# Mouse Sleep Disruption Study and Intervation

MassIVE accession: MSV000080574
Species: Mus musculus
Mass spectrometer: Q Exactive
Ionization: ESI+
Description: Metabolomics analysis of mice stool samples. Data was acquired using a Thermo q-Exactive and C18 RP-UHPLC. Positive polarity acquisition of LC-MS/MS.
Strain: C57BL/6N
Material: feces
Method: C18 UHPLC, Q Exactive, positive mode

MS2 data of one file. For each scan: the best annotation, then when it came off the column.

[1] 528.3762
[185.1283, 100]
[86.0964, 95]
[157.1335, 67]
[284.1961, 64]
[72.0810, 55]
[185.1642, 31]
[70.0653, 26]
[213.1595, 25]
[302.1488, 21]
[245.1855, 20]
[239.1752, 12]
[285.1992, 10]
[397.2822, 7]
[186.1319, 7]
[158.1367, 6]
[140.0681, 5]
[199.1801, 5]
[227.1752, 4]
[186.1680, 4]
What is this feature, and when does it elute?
Ion C26H50N5O6+, likely [M+H]+ of C26H49N5O6; structure open. Class: Carboxylic acids and derivatives. Estimated probability 0.98. Observed at 2.99 min.
Assigned peaks: 70.0653 C4H8N+; 72.0810 C4H10N+; 86.0964 C5H12N+; 157.1335 C8H17N2O+; 185.1283 C9H17N2O2+; 185.1642 C10H21N2O+; 199.1801 C11H23N2O+; 213.1595 C11H21N2O2+; 227.1752 C12H23N2O2+; 239.1752 C13H23N2O2+; 245.1855 C12H25N2O3+; 284.1961 C14H26N3O3+

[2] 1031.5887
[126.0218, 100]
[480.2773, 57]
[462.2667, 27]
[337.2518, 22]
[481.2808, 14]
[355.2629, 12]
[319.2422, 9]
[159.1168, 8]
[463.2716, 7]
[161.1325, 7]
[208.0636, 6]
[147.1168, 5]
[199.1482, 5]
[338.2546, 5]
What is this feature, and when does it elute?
The ion is C52H91N2O14S2+. Class: Steroids and steroid derivatives. Estimated probability 1.00. Observed at 3.19 min.
Possible structures for C26H45NO7S [2M+H]+ (probability): taurohyocholic acid, CC(CCC(=O)NCCS(=O)(=O)O)C1CCC2C3C(O)C(O)C4CC(O)CCC4(C)C3CCC12C 30%; none of these 70%
Assigned peaks: 126.0218 C2H8NO3S+; 147.1168 C11H15+; 159.1168 C12H15+; 161.1325 C12H17+; 199.1482 C15H19+; 208.0636 C7H14NO4S+; 355.2629 C24H35O2+; 462.2667 C26H40NO4S+

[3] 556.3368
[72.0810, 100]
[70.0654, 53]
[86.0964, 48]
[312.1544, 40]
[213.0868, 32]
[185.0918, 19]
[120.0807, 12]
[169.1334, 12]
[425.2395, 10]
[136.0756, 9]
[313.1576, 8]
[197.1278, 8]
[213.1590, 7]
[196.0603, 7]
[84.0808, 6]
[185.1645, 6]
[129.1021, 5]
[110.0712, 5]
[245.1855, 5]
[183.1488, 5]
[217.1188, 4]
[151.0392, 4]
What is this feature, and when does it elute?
Ion C26H46N5O8+, likely [M+H]+ of C26H45N5O8; structure open. Estimated probability 0.98. Observed at 2.59 min.
Assigned peaks: 70.0654 C4H8N+; 72.0810 C4H10N+; 84.0808 C5H10N+; 86.0964 C5H12N+; 110.0712 C5H8N3+; 120.0807 C8H10N+; 129.1021 C6H13N2O+; 136.0756 C8H10NO+; 151.0392 C8H7O3+; 169.1334 C9H17N2O+; 183.1488 C10H19N2O+; 185.0918 C8H13N2O3+; 185.1645 C10H21N2O+; 196.0603 C9H10NO4+; 197.1278 C10H17N2O2+; 213.0868 C9H13N2O4+; 213.1590 C11H21N2O2+; 217.1188 C9H17N2O4+; 245.1855 C12H25N2O3+; 312.1544 C14H22N3O5+; 425.2395 C20H33N4O6+

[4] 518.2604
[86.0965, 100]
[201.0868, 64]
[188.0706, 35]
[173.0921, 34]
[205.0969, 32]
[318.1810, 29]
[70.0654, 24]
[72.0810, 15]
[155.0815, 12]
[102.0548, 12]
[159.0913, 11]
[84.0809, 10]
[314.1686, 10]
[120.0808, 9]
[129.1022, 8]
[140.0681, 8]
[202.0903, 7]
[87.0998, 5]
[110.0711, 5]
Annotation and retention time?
Ion C25H36N5O7+, likely [M+H]+ of C25H35N5O7; structure open. Estimated probability 0.97. Observed at 2.64 min.
Assigned peaks: 70.0654 C4H8N+; 72.0810 C4H10N+; 84.0809 C5H10N+; 86.0965 C5H12N+; 102.0548 C4H8NO2+; 110.0711 C5H8N3+; 120.0808 C8H10N+; 129.1022 C6H13N2O+; 155.0815 C7H11N2O2+; 159.0913 C10H11N2+; 173.0921 C7H13N2O3+; 188.0706 C11H10NO2+; 201.0868 C8H13N2O4+; 205.0969 C11H13N2O2+; 318.1810 C17H24N3O3+

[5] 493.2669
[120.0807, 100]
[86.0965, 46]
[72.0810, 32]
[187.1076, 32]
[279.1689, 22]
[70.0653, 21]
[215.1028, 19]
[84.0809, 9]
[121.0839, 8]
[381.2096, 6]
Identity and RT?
Ion C24H37N4O7+, likely [M+H]+ of C24H36N4O7; structure open. Class: Polypeptides. Estimated probability 0.97. Observed at 2.77 min.
Assigned peaks: 70.0653 C4H8N+; 72.0810 C4H10N+; 84.0809 C5H10N+; 86.0965 C5H12N+; 120.0807 C8H10N+; 187.1076 C8H15N2O3+; 215.1028 C9H15N2O4+; 279.1689 C15H23N2O3+

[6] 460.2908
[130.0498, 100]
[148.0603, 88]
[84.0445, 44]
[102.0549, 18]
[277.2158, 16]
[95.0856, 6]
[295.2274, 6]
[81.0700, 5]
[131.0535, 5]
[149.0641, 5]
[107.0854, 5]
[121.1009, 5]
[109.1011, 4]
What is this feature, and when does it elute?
Ion C23H42NO8+, likely [M+H]+ of C23H41NO8; structure open. Estimated probability 0.94. Observed at 3.38 min.
Assigned peaks: 81.0700 C6H9+; 84.0445 C4H6NO+; 95.0856 C7H11+; 102.0549 C4H8NO2+; 107.0854 C8H11+; 109.1011 C8H13+; 121.1009 C9H13+; 130.0498 C5H8NO3+; 148.0603 C5H10NO4+; 277.2158 C18H29O2+; 295.2274 C18H31O3+

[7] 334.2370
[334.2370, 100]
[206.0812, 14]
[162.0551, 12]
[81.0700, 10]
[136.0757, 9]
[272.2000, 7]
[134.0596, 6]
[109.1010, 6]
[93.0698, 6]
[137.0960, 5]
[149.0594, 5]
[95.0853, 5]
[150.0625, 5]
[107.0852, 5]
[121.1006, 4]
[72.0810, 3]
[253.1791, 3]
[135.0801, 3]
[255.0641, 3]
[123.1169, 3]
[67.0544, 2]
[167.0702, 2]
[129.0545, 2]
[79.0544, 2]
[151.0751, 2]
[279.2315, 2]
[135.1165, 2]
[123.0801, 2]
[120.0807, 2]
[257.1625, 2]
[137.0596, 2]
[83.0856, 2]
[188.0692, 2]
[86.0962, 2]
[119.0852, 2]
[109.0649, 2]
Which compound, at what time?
The ion is C20H32NO3+. Estimated probability 0.97. Observed at 3.32 min.
Assigned peaks: 67.0544 C5H7+; 72.0810 C4H10N+; 79.0544 C6H7+; 81.0700 C6H9+; 83.0856 C6H11+; 86.0962 C5H12N+; 93.0698 C7H9+; 95.0853 C7H11+; 107.0852 C8H11+; 109.0649 C7H9O+; 109.1010 C8H13+; 119.0852 C9H11+; 120.0807 C8H10N+; 121.1006 C9H13+; 123.0801 C8H11O+; 123.1169 C9H15+; 129.0545 C6H9O3+; 134.0596 C8H8NO+; 135.0801 C9H11O+; 135.1165 C10H15+; 136.0757 C8H10NO+; 137.0596 C8H9O2+; 137.0960 C9H13O+; 149.0594 C9H9O2+; 151.0751 C9H11O2+; 162.0551 C9H8NO2+; 167.0702 C9H11O3+; 206.0812 C11H12NO3+; 253.1791 C15H25O3+; 272.2000 C18H26NO+; 279.2315 C18H31O2+; 334.2370 precursor

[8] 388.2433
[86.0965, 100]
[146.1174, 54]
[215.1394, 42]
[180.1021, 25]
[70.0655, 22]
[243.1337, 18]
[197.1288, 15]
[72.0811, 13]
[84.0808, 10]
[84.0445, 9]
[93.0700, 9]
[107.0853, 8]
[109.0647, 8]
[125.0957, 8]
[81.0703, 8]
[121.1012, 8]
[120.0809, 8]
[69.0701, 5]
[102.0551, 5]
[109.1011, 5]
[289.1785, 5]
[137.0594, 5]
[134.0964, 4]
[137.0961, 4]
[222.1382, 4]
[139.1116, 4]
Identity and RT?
Ion C18H34N3O6+, likely [M+H]+ of C18H33N3O6; structure open. Class: Polypeptides. Estimated probability 0.94. Observed at 2.81 min.
Assigned peaks: 69.0701 C5H9+; 70.0655 C4H8N+; 72.0811 C4H10N+; 81.0703 C6H9+; 84.0445 C4H6NO+; 84.0808 C5H10N+; 86.0965 C5H12N+; 93.0700 C7H9+; 102.0551 C4H8NO2+; 107.0853 C8H11+; 109.0647 C7H9O+; 109.1011 C8H13+; 120.0809 C8H10N+; 121.1012 C9H13+; 125.0957 C8H13O+; 134.0964 C9H12N+; 137.0594 C8H9O2+; 137.0961 C9H13O+; 139.1116 C9H15O+; 146.1174 C7H16NO2+; 180.1021 C10H14NO2+; 197.1288 C10H17N2O2+; 215.1394 C10H19N2O3+; 243.1337 C11H19N2O4+

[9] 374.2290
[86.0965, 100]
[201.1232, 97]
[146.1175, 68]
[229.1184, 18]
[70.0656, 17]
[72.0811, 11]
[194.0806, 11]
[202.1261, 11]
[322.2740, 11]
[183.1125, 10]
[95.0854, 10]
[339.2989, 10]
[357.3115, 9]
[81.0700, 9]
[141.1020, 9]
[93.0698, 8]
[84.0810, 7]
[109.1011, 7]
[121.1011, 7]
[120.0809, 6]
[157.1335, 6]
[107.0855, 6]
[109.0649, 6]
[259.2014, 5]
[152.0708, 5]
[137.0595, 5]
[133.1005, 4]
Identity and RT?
Ion C17H32N3O6+, likely [M+H]+ of C17H31N3O6; structure open. Estimated probability 0.94. Observed at 2.79 min.
Assigned peaks: 70.0656 C4H8N+; 72.0811 C4H10N+; 81.0700 C6H9+; 84.0810 C5H10N+; 86.0965 C5H12N+; 93.0698 C7H9+; 95.0854 C7H11+; 107.0855 C8H11+; 109.0649 C7H9O+; 109.1011 C8H13+; 120.0809 C8H10N+; 121.1011 C9H13+; 133.1005 C10H13+; 137.0595 C8H9O2+; 141.1020 C7H13N2O+; 146.1175 C7H16NO2+; 152.0708 C8H10NO2+; 157.1335 C8H17N2O+; 183.1125 C9H15N2O2+; 194.0806 C10H12NO3+; 201.1232 C9H17N2O3+; 229.1184 C10H17N2O4+; 259.2014 C13H27N2O3+

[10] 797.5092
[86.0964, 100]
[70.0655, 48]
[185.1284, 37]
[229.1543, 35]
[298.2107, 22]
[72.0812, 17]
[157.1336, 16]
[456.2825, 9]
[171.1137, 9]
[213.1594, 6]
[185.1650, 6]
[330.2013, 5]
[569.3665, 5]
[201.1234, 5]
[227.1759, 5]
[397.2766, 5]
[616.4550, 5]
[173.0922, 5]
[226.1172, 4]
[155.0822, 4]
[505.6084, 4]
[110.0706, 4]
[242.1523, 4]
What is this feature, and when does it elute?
Ion C38H69N8O10+, likely [M+H]+ of C38H68N8O10; structure open. Estimated probability 0.91. Observed at 3.00 min.
Assigned peaks: 70.0655 C4H8N+; 72.0812 C4H10N+; 86.0964 C5H12N+; 110.0706 C5H8N3+; 155.0822 C7H11N2O2+; 157.1336 C8H17N2O+; 171.1137 C8H15N2O2+; 173.0922 C7H13N2O3+; 185.1284 C9H17N2O2+; 185.1650 C10H21N2O+; 201.1234 C9H17N2O3+; 213.1594 C11H21N2O2+; 227.1759 C12H23N2O2+; 229.1543 C11H21N2O3+; 330.2013 C15H28N3O5+; 397.2766 C15H37N6O6+

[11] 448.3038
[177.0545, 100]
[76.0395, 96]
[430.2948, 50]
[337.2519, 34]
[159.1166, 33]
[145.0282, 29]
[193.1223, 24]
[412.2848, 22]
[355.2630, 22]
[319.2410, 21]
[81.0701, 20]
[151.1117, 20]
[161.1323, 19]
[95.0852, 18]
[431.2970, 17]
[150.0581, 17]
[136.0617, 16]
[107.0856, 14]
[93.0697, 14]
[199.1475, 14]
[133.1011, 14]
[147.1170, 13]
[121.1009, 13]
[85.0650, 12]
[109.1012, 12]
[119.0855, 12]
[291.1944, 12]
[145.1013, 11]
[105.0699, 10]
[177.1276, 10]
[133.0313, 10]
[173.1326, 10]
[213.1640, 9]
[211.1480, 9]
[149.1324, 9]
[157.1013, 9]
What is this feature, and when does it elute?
The ion is C26H42NO5+. Estimated probability 1.00. Observed at 3.54 min.
Assigned peaks: 76.0395 C2H6NO2+; 81.0701 C6H9+; 85.0650 C5H9O+; 93.0697 C7H9+; 95.0852 C7H11+; 105.0699 C8H9+; 107.0856 C8H11+; 109.1012 C8H13+; 119.0855 C9H11+; 121.1009 C9H13+; 133.1011 C10H13+; 145.0282 C9H5O2+; 145.1013 C11H13+; 147.1170 C11H15+; 149.1324 C11H17+; 151.1117 C10H15O+; 157.1013 C12H13+; 159.1166 C12H15+; 161.1323 C12H17+; 173.1326 C13H17+; 177.0545 C10H9O3+; 177.1276 C12H17O+; 193.1223 C12H17O2+; 199.1475 C15H19+; 211.1480 C16H19+; 213.1640 C16H21+; 291.1944 C18H27O3+; 319.2410 C24H31+; 337.2519 C24H33O+; 355.2630 C24H35O2+; 412.2848 C26H38NO3+; 430.2948 C26H40NO4+

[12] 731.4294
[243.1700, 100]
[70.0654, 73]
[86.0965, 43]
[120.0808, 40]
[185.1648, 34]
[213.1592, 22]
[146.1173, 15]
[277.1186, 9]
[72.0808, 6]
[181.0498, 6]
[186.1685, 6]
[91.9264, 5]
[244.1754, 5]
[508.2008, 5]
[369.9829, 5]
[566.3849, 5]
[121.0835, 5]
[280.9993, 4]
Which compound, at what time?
Ion C37H59N6O9+, likely [M+H]+ of C37H58N6O9; structure open. Class: Polypeptides. Estimated probability 0.98. Observed at 3.45 min.
Assigned peaks: 70.0654 C4H8N+; 72.0808 C4H10N+; 86.0965 C5H12N+; 120.0808 C8H10N+; 146.1173 C7H16NO2+; 185.1648 C10H21N2O+; 213.1592 C11H21N2O2+; 243.1700 C12H23N2O3+; 508.2008 C22H30N5O9+

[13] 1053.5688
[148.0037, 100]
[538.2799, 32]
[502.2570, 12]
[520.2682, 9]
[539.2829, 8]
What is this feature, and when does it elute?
The ion is C52H90N2NaO14S2+. Class: Steroids and steroid derivatives. Estimated probability 1.00. Observed at 3.21 min.
Possible structures for C26H45NO7S [2M+Na]+ (probability): taurohyocholic acid, CC(CCC(=O)NCCS(=O)(=O)O)C1CCC2C3C(O)C(O)C4CC(O)CCC4(C)C3CCC12C 13%; Taurocholic acid, CC(CCC(=O)NCCS(=O)(=O)O)C1CCC2C3C(O)CC4CC(O)CCC4(C)C3CC(O)C12C 7%; none of these 80%

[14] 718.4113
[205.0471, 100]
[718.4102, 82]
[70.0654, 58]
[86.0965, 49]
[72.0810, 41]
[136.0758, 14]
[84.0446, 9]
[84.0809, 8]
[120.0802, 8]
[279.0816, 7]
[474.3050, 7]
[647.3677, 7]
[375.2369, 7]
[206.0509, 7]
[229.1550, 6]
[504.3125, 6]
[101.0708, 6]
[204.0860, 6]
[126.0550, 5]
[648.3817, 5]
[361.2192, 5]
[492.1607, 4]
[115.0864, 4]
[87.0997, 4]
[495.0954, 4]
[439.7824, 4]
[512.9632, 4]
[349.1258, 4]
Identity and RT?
Ion C33H57N7NaO9+, likely [M+Na]+ of C33H57N7O9; structure open. This ion alone may not settle the call. Estimated probability 0.91. Observed at 2.58 min.
Assigned peaks: 70.0654 C4H8N+; 72.0810 C4H10N+; 84.0446 C4H6NO+; 84.0809 C5H10N+; 86.0965 C5H12N+; 101.0708 C4H9N2O+; 115.0864 C5H11N2O+; 120.0802 C8H10N+; 126.0550 C6H8NO2+; 136.0758 C8H10NO+; 718.4102 precursor

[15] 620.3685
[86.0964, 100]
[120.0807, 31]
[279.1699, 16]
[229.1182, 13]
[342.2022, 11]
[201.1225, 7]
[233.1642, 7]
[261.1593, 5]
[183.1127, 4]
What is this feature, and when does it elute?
Ion C31H50N5O8+, likely [M+H]+ of C31H49N5O8; structure open. Estimated probability 0.98. Observed at 3.33 min.
Assigned peaks: 86.0964 C5H12N+; 120.0807 C8H10N+; 183.1127 C9H15N2O2+; 201.1225 C9H17N2O3+; 229.1182 C10H17N2O4+; 233.1642 C14H21N2O+; 261.1593 C15H21N2O2+; 279.1699 C15H23N2O3+; 342.2022 C16H28N3O5+

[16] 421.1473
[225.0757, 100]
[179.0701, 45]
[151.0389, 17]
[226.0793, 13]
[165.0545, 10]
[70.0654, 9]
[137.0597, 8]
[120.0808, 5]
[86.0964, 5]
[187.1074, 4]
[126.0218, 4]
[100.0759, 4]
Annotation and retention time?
The ion is C21H25O9+. Estimated probability 0.99. Observed at 3.02 min.
Assigned peaks: 137.0597 C8H9O2+; 151.0389 C8H7O3+; 165.0545 C9H9O3+; 179.0701 C10H11O3+; 225.0757 C11H13O5+
